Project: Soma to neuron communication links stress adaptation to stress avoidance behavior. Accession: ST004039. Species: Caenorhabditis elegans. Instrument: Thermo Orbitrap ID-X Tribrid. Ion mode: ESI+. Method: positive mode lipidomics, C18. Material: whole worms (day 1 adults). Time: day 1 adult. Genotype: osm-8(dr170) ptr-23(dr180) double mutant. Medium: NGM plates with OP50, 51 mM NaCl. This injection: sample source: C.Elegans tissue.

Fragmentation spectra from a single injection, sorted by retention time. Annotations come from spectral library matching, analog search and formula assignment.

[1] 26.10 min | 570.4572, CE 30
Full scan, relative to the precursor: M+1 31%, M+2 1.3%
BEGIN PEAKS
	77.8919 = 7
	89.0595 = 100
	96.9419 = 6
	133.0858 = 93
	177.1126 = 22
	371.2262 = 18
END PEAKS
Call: Main product ions: 371.2262 C16H35O9+, 177.1126 C8H17O4+, 133.0858 C6H13O3+, 89.0595 C4H9O2+. C29H64NO9+; most likely C29H60O9 as [M+NH4]+. No structure assigned. Class: Organooxygen compounds. (p = 0.95).
Structure candidates for C29H60O9 [M+NH4]+, most likely first: CCCCCCCCCCCC(C)OCCOCCOCCOCCOCCOCCOCCOCCO: 26% | CCCCCCCCCCCCCOCCOCCOCCOCCOCCOCCOCCOCCO: 14% | CCCCCCCCCCC(CC)OCCOCCOCCOCCOCCOCCOCCOCCO (in silico): 4% | CCCCCCC(CCCCCC)OCCOCCOCCOCCOCCOCCOCCOCCO (in silico): 3% | other: 53%

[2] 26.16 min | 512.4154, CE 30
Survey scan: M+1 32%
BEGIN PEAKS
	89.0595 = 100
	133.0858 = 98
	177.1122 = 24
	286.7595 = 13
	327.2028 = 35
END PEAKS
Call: Fragments: 133.0858 C6H13O3+, 89.0595 C4H9O2+. C26H58NO8+; most likely C26H54O8 as [M+NH4]+. No structure assigned. Class: Organooxygen compounds. (p = 0.96).
Structure candidates for C26H54O8 [M+NH4]+, most likely first: Dodecylheptaglycol, CCCCCCCCCCCCOCCOCCOCCOCCOCCOCCOCCO: 30% | CCCCCCCCCCC(C)OCCOCCOCCOCCOCCOCCOCCO (in silico): 5% | other: 65%

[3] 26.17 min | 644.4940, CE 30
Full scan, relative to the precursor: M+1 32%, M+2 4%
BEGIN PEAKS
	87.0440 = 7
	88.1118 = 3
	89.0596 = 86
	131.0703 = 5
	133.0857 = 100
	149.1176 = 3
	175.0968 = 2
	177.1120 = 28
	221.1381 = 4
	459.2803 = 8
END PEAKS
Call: Fragments: 459.2803 C20H43O11+, 177.1120 C8H17O4+, 133.0857 C6H13O3+, 131.0703 C6H11O3+, 89.0596 C4H9O2+, 87.0440 C4H7O2+. C32H70NO11+; most likely C32H66O11 as [M+NH4]+. No structure assigned. Class: Organooxygen compounds. (p = 0.90).
Structure candidates for C32H66O11 [M+NH4]+, most likely first: CCCCCCCCCCCCOCCOCCOCCOCCOCCOCCOCCOCCOCCOCCO: 37% | CC(C)CC(C)CC(CC(C)C)OCCOCCOCCOCCOCCOCCOCCOCCOCCOCCO: 6% | CCCCCCCCCCC(C)OCCOCCOCCOCCOCCOCCOCCOCCOCCOCCO (in silico): 4% | other: 53%

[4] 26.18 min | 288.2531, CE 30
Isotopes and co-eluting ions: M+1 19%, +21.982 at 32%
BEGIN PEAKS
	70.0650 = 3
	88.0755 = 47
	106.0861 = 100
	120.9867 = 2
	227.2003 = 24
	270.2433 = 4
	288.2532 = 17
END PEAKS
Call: The precursor loses H2O (water) to 270.2433. C16H33NO3, seen as [M+H]+. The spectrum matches Lauryl diethanolamide, CCCCCCCCCCCC(=O)N(CCO)CCO (MSI level 2). Chain isomers are possible. Belongs to Lipids and lipid-like molecules > Fatty Acyls.

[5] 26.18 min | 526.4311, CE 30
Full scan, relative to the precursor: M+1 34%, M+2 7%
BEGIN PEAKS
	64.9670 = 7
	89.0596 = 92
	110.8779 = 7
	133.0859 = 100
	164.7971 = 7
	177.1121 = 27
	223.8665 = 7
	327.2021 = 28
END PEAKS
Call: C27H60NO8+; most likely C27H56O8 as [M+NH4]+. No structure assigned. Class: Organooxygen compounds. (p = 0.97).
Structure candidates for C27H56O8 [M+NH4]+, most likely first: CCCCCCCCCCCCCOCCOCCOCCOCCOCCOCCOCCO: 19% | CCCCCCCCCCCC(C)OCCOCCOCCOCCOCCOCCOCCO (in silico): 10% | other: 71%

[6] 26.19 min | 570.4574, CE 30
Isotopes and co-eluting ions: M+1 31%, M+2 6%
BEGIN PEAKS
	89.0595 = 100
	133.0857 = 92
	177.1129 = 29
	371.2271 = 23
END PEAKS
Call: C29H64NO9+; most likely C29H60O9 as [M+NH4]+. No structure assigned. Class: Organooxygen compounds. (p = 0.96).
Structure candidates for C29H60O9 [M+NH4]+, most likely first: CCCCCCCCCCCC(C)OCCOCCOCCOCCOCCOCCOCCOCCO: 26% | CCCCCCCCCCCCCOCCOCCOCCOCCOCCOCCOCCOCCO: 14% | CCCCCCCCCCC(CC)OCCOCCOCCOCCOCCOCCOCCOCCO (in silico): 4% | CCCCCCC(CCCCCC)OCCOCCOCCOCCOCCOCCOCCOCCO (in silico): 3% | other: 53%

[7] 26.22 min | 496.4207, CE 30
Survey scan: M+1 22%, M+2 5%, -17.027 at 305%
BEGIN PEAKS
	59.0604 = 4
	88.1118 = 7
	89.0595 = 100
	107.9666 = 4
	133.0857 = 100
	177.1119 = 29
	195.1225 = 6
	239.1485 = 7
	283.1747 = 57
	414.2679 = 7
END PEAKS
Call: C26H58NO7+; most likely C26H54O7 as [M+NH4]+. No structure assigned. Class: Organooxygen compounds. (p = 0.90).
Structure candidates for C26H54O7 [M+NH4]+, most likely first: 3,6,9,12,15,18-Hexaoxadotriacontan-1-ol, CCCCCCCCCCCCCCOCCOCCOCCOCCOCCOCCO: 30% | CCCCCCCCCCCCC(C)OCCOCCOCCOCCOCCOCCO (in silico): 7% | other: 63%

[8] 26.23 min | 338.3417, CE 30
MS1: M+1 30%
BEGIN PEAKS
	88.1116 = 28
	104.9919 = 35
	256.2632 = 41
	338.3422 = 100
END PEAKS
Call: Composition C22H44NO+; not identified further. (p = 0.95).
Structure candidates for C22H43NO [M+H]+, most likely first: N-cyclohexylhexadecanamide, CCCCCCCCCCCCCCCC(=O)NC1CCCCC1: 28% | other: 72%

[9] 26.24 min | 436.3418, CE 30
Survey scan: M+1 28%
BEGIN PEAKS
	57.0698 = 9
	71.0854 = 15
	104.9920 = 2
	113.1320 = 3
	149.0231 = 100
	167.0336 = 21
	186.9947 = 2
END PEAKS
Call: C26H46NO4+; most likely C26H42O4 as [M+NH4]+. No structure assigned. Class: Benzene and substituted derivatives. (p = 0.96)

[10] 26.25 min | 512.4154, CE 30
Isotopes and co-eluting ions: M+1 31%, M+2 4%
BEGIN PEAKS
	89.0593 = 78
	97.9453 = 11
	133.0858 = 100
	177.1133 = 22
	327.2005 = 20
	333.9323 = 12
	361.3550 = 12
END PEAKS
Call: Assigned ions: 133.0858 C6H13O3+, 89.0593 C4H9O2+. C26H58NO8+; most likely C26H54O8 as [M+NH4]+. No structure assigned. Class: Organooxygen compounds. (p = 0.95).
Structure candidates for C26H54O8 [M+NH4]+, most likely first: Dodecylheptaglycol, CCCCCCCCCCCCOCCOCCOCCOCCOCCOCCOCCO: 30% | CCCCCCCCCCC(C)OCCOCCOCCOCCOCCOCCOCCO (in silico): 5% | other: 65%

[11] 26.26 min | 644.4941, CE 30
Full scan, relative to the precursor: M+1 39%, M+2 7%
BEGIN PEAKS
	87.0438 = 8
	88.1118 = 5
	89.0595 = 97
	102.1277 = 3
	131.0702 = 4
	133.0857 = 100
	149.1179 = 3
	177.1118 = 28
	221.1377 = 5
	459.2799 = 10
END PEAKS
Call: Composition C32H70NO11+; not identified further. (p = 0.96)

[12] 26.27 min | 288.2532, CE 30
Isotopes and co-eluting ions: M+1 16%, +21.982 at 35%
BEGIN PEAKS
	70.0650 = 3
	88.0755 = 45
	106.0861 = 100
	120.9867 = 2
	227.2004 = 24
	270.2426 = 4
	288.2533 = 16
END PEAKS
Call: [M+H]+, C16H33NO3, CCCCCCCCCCCC(=O)N(CCO)CCO, Lauryl diethanolamide [level 2] Chain, branch and double-bond positions are not determined.
